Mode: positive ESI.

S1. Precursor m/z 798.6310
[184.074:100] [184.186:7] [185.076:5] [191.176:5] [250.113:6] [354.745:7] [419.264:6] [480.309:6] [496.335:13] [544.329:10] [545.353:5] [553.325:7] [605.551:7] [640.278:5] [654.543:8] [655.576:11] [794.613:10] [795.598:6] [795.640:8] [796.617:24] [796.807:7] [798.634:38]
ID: ether phosphatidylcholine; PC O-38:3; C46H88NO7P; [M+H]+. RT = 6.8 min.
Assigned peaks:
  480.309: C23H47NO7P+
  605.551: C39H73O4+
  654.543: C35H77NO7P+
  655.576: C40H80O4P+
  798.634: precursor

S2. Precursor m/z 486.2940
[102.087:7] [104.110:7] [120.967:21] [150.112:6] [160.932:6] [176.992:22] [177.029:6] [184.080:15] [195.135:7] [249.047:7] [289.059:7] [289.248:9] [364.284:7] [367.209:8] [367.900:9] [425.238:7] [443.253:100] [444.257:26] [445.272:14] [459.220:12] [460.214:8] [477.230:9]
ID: Composition C23H46NNaO6P+; not identified further. Class: Glycerophospholipids. (p = 0.96). RT = 7.0 min.
Assigned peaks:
  150.112: C6H16NO3+
  176.992: C3H7NaO5P+
  177.029: C4H11NaO4P+
  195.135: C10H20NaO2+
  289.248: C18H34NaO+
  364.284: C22H38NO3+
  443.253: C21H41NaO6P+ (C2H5N lost)
  445.272: C23H42O6P+ (H4NNa lost)

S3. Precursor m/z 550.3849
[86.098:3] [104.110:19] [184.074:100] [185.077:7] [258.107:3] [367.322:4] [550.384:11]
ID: Lipid LPC 20:1 (C28H56NO7P, [M+H]+); chains and positions are not fixed. (p = 1.00). RT = 7.5 min.
Assigned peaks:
  184.074: C12H10NO+
  550.384: precursor

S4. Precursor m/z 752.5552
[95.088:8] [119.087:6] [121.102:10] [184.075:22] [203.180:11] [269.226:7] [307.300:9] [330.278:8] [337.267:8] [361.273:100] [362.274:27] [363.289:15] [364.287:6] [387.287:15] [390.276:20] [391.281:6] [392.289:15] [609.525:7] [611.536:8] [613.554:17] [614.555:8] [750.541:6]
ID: Composition C41H80NNaO7P+; not identified further. Class: Glycerophospholipids. This ion alone may not settle the call. (p = 0.97). RT = 7.5 min.
Assigned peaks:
  184.075: C12H10NO+
  269.226: C20H29+
  307.300: C21H39O+
  330.278: C22H36NO+
  361.273: C23H37O3+
  363.289: C23H39O3+
  611.536: C39H72NaO3+

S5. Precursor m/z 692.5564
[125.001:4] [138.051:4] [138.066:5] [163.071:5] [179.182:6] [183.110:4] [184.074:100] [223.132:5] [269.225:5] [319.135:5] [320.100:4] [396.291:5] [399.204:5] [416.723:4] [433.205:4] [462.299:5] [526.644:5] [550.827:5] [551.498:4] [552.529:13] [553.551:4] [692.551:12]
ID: ether phosphatidylcholine; PC O-30:0; C38H78NO7P; [M+H]+. RT = 7.7 min.
Assigned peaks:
  184.074: C12H10NO+
  223.132: C13H19O3+
  269.225: C20H29+
  553.551: C36H73O3+
  692.551: precursor

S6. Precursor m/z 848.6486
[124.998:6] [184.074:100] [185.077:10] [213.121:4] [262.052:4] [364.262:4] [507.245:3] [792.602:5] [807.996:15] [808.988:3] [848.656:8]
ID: Level 3: PC O-42:6 | C50H90NO7P | [M+H]+. RT = 8.0 min.
Assigned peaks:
  184.074: C12H10NO+
  364.262: C25H34NO+
  848.656: precursor

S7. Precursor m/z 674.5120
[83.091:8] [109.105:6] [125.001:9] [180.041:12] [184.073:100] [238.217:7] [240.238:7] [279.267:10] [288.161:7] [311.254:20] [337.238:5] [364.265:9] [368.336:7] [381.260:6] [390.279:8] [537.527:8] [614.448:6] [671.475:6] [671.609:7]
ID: Best ion formula, uncertain: C37H73NO7P+. Class: Glycerophospholipids. (p = 0.51). RT = 9.2 min.
Assigned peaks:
  180.041: C5H11NO4P+
  184.073: C5H15NO4P+
  279.267: C19H35O+
  337.238: C20H33O4+

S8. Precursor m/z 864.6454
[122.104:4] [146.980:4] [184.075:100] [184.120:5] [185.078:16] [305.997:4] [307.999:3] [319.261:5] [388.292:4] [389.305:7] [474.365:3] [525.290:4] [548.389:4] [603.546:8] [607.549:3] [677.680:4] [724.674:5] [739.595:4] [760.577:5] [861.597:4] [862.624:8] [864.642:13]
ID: Lipid PC 42:5 (C50H90NO8P, [M+H]+); chains and positions are not fixed. (p = 0.93). RT = 9.6 min.
Assigned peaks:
  184.075: C12H10NO+
  319.261: C21H35O2+
  389.305: C25H41O3+
  760.577: C49H79NO3P+
  864.642: precursor

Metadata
Species: Homo sapiens
Acquired on: maXis
Clinical group: cystic fibrosis
Extract: ethyl acetate and methanol
Material: sputum
Method: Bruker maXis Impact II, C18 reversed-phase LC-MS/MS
Study: Longitudinal CF Sputum Samples
Tags: Cystic Fibrosis
Accession: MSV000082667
